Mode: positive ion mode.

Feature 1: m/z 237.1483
major	191.1428 [C13H19O+ (loss of CH2O2)]
moderate	219.1375 [C14H19O2+ (loss of H2O)]	237.1472 [precursor]	193.1584 [C13H21O+ (loss of CO2)]	109.0650 [C7H9O+]
minor	163.0750	173.1322 [C13H17+ (loss of CH2O2 + H2O)]	201.1275 [C14H17O+ (loss of 2 H2O)]	57.0713	213.9224	192.1459	83.0504	135.0803	137.0958 [C9H13O+]	95.0859 [C7H11+]	107.0858 [C8H11+]	109.1012 [C8H13+]	81.0703 [C6H9+]
ID: Level 3: related to the [M+H]+ ion of a known compound, CC(C(=O)O)=C1CCC2(C)CCC(O)C(C)C2C1=O, with -CH2O (-30.0106 Da). So [M+H]+ of C14H20O3. Treat the relationship as a lead only. RT = 303 s

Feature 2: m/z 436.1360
major	395.1096 [C20H20NaO7+ (loss of C2H3N)]	365.0627 [C18H14NaO7+ (loss of C4H9N)]
moderate	380.0862 [C19H17NaO7+•]	396.1131
minor	366.0661
ID: Composition C22H23NNaO7+; not identified further. This ion alone may not settle the call. RT = 328 s

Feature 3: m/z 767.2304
major	395.1096 [C20H20NaO7+]
moderate	365.0628 [C18H14NaO7+]	380.0863 [C19H17NaO7+•]	396.1130
minor	366.0659
ID: Composition C40H40NaO14+; not identified further. Likely class: Flavonoids. RT = 339 s

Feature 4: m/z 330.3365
major	330.3363 [precursor]
minor	88.0760	312.3261 [C20H42NO+ (loss of H2O)]	106.0866	70.0656	132.9878	207.1235	57.0705 [C4H9+]	80.9482	102.0917	165.1132	124.0868	71.0862 [C5H11+]	289.1542	97.1017 [C7H13+]	181.1307	83.0854 [C6H11+]	115.0482
ID: Composition C20H44NO2+; not identified further. RT = 390 s

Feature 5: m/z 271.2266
major	95.0858 [C7H11+]	271.2260 [precursor]	69.0704 [C5H9+]	81.0703 [C6H9+]	97.1015 [C7H13+]	57.0705 [C4H9+]	109.1014 [C8H13+]	83.0859 [C6H11+]	123.1169 [C9H15+]	85.0651 [C5H9O+]	71.0497 [C4H7O+]	217.1945
moderate	135.1168 [C10H15+]	111.1165 [C8H15+]	67.0549 [C5H7+]	121.1012 [C9H13+]	133.1010 [C10H13+]	84.9602
ID: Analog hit: MG 18:1 | [M+H-H2O]+ | delta -68.0626 | -C5H8. Ion formula C16H31O3+. The scaffold is a hypothesis. RT = 391 s

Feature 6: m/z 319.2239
major	319.2231 [precursor]
minor	89.0601	80.9481	71.0861 [C5H11+]	57.0704 [C4H9+]	113.0598 [C6H9O2+]	135.1159	85.1018 [C6H13+]	95.9929	301.2235	112.9393
ID: Composition C18H32NaO3+; not identified further. This ion alone may not settle the call. RT = 426 s

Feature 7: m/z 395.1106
major	395.1091 [precursor]	365.0629 [C18H14NaO7+ (loss of C2H6)]
moderate	89.0600 [C4H9O2+]	380.0864 [C19H17NaO7+•]	195.1227
minor	57.0706 [C4H9+]	133.0857 [C6H13O3+]	71.0860 [C5H11+]	80.9484	304.2630	366.0641	73.0290 [C3H5O2+]	372.4270	139.8444	314.2560	55.9525	173.1759
ID: Likely formula C20H20O7 ([M+Na]+, ion C20H20NaO7+). RT = 465 s.
Possible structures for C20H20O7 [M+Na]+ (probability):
- 22% Tangeritin, COc1ccc(-c2cc(=O)c3c(OC)c(OC)c(OC)c(OC)c3o2)cc1
- 78% something else

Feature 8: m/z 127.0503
major	127.0500 [precursor]
moderate	110.0238 [C5H4NO2+ (loss of NH3)]	82.0656
minor	84.0449 [C4H6NO+ (loss of HNCO)]	59.0611	109.0399 [C5H5N2O+ (loss of H2O)]	81.0703	100.0760	86.0604	84.9602	71.0498 [C4H7O+ (loss of CN2O)]	57.0454 [C2H5N2+ (loss of C3H2O2)]	85.0764	110.0602	84.0811	109.0283	69.0340 [C4H5O+ (loss of CH2N2O)]	70.0656
ID: Likely formula C5H6N2O2 ([M+H]+, ion C5H7N2O2+). RT = 497 s.
Possible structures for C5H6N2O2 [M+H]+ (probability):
- 25% Thymine, Cc1cnc(O)nc1O
- 9% 6-methyl-1H-pyrimidine-2,4-dione, Cc1cc(=O)[nH]c(=O)[nH]1
- 66% something else

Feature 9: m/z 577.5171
major	577.5162 [precursor]	95.0859 [C7H11+]	57.0706 [C4H9+]	69.0704 [C5H9+]	81.0703 [C6H9+]	67.0549 [C5H7+]	71.0862 [C5H11+]
moderate	83.0859 [C6H11+]	109.1015 [C8H13+]	85.1016 [C6H13+]	97.1015 [C7H13+]	121.1014 [C9H13+]	80.9481	265.2544	55.0550 [C4H7+]	123.1169 [C9H15+]	239.2358
minor	111.1168 [C8H15+]
ID: Lipid DG 34:1 (C37H70O5, [M+H-H2O]+), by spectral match. (diacylglycerol). RT = 512 s

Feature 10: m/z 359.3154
major	71.0861 [C5H11+]	57.0706 [C4H9+]	341.3051 [C21H41O3+ (loss of H2O)]	117.9597	95.0859 [C7H11+]	85.1015 [C6H13+]	81.0702 [C6H9+]	109.1014 [C8H13+]	83.0859 [C6H11+]	97.1014 [C7H13+]
moderate	116.0529	67.0549 [C5H7+]	123.1170 [C9H15+]	111.1167 [C8H15+]	329.0661	158.9861	80.9485	69.0706 [C5H9+]
ID: Level 3: C21H42O4 | [M+H]+ | MG 18:0 or isomer. RT = 515 s

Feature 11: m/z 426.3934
major	184.1331 [C10H18NO2+]	408.3831 [C26H50NO2+ (loss of H2O)]
moderate	138.1278 [C9H16N+]	242.2834	57.0706 [C4H9+]	71.0860 [C5H11+]	166.1222 [C10H16NO+]	85.1017 [C6H13+]
minor	409.3859	121.1009 [C9H13+]	93.0698	185.1368	240.2680
ID: Likely formula C26H51NO3 ([M+H]+, ion C26H52NO3+). Likely class: Fatty Acyls. RT = 518 s.
Possible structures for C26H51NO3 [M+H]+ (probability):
- 20% CCCCCCCCCCCCCCCCNC(=O)CCCCCCCCC(=O)O (in silico)
- 80% something else

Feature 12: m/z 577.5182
major	577.5170 [precursor]	95.0859 [C7H11+]	81.0703 [C6H9+]	57.0706 [C4H9+]	71.0860 [C5H11+]	83.0860 [C6H11+]
moderate	69.0705 [C5H9+]	67.0548 [C5H7+]	109.1015 [C8H13+]	85.1016 [C6H13+]	97.1016 [C7H13+]	55.0549 [C4H7+]	121.1013 [C9H13+]	93.0701 [C7H9+]	135.1166 [C10H15+]
minor	111.1173 [C8H15+]	123.1167 [C9H15+]	79.0545 [C6H7+]
ID: Composition C37H69O4+; not identified further. Likely class: Glycerolipids. RT = 556 s

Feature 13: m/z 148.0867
major	148.0866 [precursor]
moderate	107.0606 [C6H7N2+ (loss of C2H3N)]	122.0713 [C6H8N3+ (loss of C2H2)]
minor	105.0702	121.0283	108.0684 [C6H8N2+•]	67.0296 [C3H3N2+ (loss of C5H7N)]	123.9644	108.0562 [C5H6N3+ (loss of C3H4)]	121.0759 [C7H9N2+ (loss of HCN)]	140.0818	80.0499 [C5H6N+ (loss of C3H4N2)]	66.0344 [C4H4N+ (loss of C4H6N2)]	81.0452 [C4H5N2+ (loss of C4H5N)]	106.0404 [C5H4N3+ (loss of C3H6)]	124.9674	130.0860	68.0499 [C4H6N+ (loss of C4H4N2)]
ID: Composition C8H10N3+; not identified further. RT = 559 s

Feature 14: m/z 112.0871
major	112.0871 [precursor]
moderate	83.0608 [C4H7N2+ (loss of CH3N)]	70.0657 [C4H8N+ (loss of CH2N2)]	89.0023
minor	95.0607 [C5H7N2+ (loss of NH3)]	85.0764 [C4H9N2+ (loss of HCN)]	71.0609 [C3H7N2+ (loss of C2H3N)]	54.0345 [C3H4N+ (loss of C2H6N2)]	98.0075	96.0810	68.0500 [C4H6N+ (loss of CH4N2)]	88.0046	70.0293	69.0340	71.0689	90.0009	94.0655	56.0501
ID: Likely formula C5H9N3 ([M+H]+, ion C5H10N3+). RT = 575 s

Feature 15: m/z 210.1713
major	124.0869 [C6H10N3+ (loss of C4H10N2)]	112.0871 [C5H10N3+ (loss of C5H10N2)]	110.0715 [C5H8N3+]	165.1134 [C8H13N4+ (loss of C2H7N)]	111.0917 [C6H11N2+ (loss of C4H9N3)]	193.1446 [C10H17N4+ (loss of NH3)]	152.1180 [C8H14N3+ (loss of C2H6N2)]	70.0657 [C4H8N+]	59.0611 [C2H7N2+]	85.0765 [C4H9N2+]
moderate	97.0762 [C5H9N2+]	210.1674	56.0502 [C3H6N+]	83.0607 [C4H7N2+]	98.0715 [C4H8N3+]	138.1024 [C7H12N3+ (loss of C3H8N2)]	95.0858 [C7H11+]	151.0975 [C7H11N4+ (loss of C3H9N)]
ID: Best formula C10H19N5 as [M+H]+; not identified further. RT = 578 s

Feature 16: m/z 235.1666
major	235.1684 [precursor]
moderate	124.0870 [C6H10N3+]	111.0918 [C6H11N2+]	112.0872 [C5H10N3+]	177.1129	110.0715 [C5H8N3+]	151.0974 [C7H11N4+ (loss of C4H8N2)]	109.0761 [C6H9N2+]	218.1401 [C11H16N5+ (loss of NH3)]	179.1064	192.1239 [C9H14N5+ (loss of C2H5N)]	97.0763 [C5H9N2+]	136.0867 [C7H10N3+ (loss of C4H9N3)]	149.0822 [C7H9N4+ (loss of C4H10N2)]	85.0764 [C4H9N2+]	70.0658 [C4H8N+]	153.1128 [C7H13N4+ (loss of C4H6N2)]	57.0706 [C4H9+]
ID: Composition C11H19N6+; not identified further. This ion alone may not settle the call. RT = 580 s

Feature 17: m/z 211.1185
major	124.0870 [C6H10N3+ (loss of C3H5NO2)]	165.1134 [C8H13N4+ (loss of CH2O2)]	111.0919 [C6H11N2+]	110.0715 [C5H8N3+]	112.0872 [C5H10N3+ (loss of C4H5NO2)]
moderate	59.0610 [C2H7N2+]	56.0502 [C3H6N+]	81.0451 [C4H5N2+]	83.0609 [C4H7N2+]	70.0656 [C4H8N+]	95.0858 [C7H11+]	97.0652 [C6H9O+]	136.0867 [C7H10N3+ (loss of C2H5NO2)]	193.1445	85.0764 [C4H9N2+]	138.1025 [C7H12N3+ (loss of C2H3NO2)]	97.0764 [C5H9N2+]	152.1181 [C8H14N3+ (loss of CHNO2)]
ID: Ion formula probably C9H15N4O2+. RT = 581 s

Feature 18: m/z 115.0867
major	70.0657 [C4H8N+ (loss of CH3NO)]
moderate	73.0765 [C3H9N2+ (loss of C2H2O)]	72.0813 [C4H10N+ (loss of HNCO)]	69.0704	115.0867 [precursor]	97.0763 [C5H9N2+ (loss of H2O)]	56.0502 [C3H6N+ (loss of C2H5NO)]	79.0547
minor	96.0811	59.0372	82.0530	84.0641	74.0605 [C3H8NO+ (loss of C2H3N)]	58.0658 [C3H8N+ (loss of C2H3NO)]	71.0609 [C3H7N2+ (loss of C2H4O)]	98.0604 [C5H8NO+ (loss of NH3)]	59.0610 [C2H7N2+ (loss of C3H4O)]	60.0450 [C2H6NO+ (loss of C3H5N)]
ID: Likely formula C5H10N2O ([M+H]+, ion C5H11N2O+). RT = 584 s

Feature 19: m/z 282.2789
major	282.2775 [precursor]	69.0704 [C5H9+]	231.9010
moderate	83.0859 [C6H11+]	259.8961	81.0704 [C6H9+]	95.0859 [C7H11+]	57.0706 [C4H9+]	97.1014 [C7H13+]	89.0602	241.8847	236.8804	254.9165	200.0928	149.1324 [C11H17+]	71.0862 [C5H11+]	111.0801 [C7H11O+]	218.8682
ID: Composition C18H36NO+; not identified further. RT = 592 s

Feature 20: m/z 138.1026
major	138.1023 [precursor]
minor	97.0763 [C5H9N2+ (loss of C2H3N)]	121.0760 [C7H9N2+ (loss of NH3)]	121.0397	56.0502 [C3H6N+ (loss of C4H6N2)]	57.0454 [C2H5N2+ (loss of C5H7N)]	95.0607 [C5H7N2+ (loss of C2H5N)]	80.0499 [C5H6N+ (loss of C2H6N2)]	123.0788	96.0810 [C6H10N+ (loss of CH2N2)]	98.0715 [C4H8N3+ (loss of C3H4)]	83.0608 [C4H7N2+ (loss of C3H5N)]	110.0712 [C5H8N3+ (loss of C2H4)]	96.0559 [C4H6N3+ (loss of C3H6)]	69.0453 [C3H5N2+ (loss of C4H7N)]	98.0607	122.0711 [C6H8N3+ (loss of CH4)]	70.0656 [C4H8N+ (loss of C3H4N2)]
ID: Composition C7H12N3+; not identified further. RT = 725 s

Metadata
MS platform: Q Exactive
Preparation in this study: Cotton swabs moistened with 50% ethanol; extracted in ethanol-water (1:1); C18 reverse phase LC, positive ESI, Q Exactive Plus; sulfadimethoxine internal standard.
Run type: standard
Method: C18 positive ESI Q Exactive Plus
Title: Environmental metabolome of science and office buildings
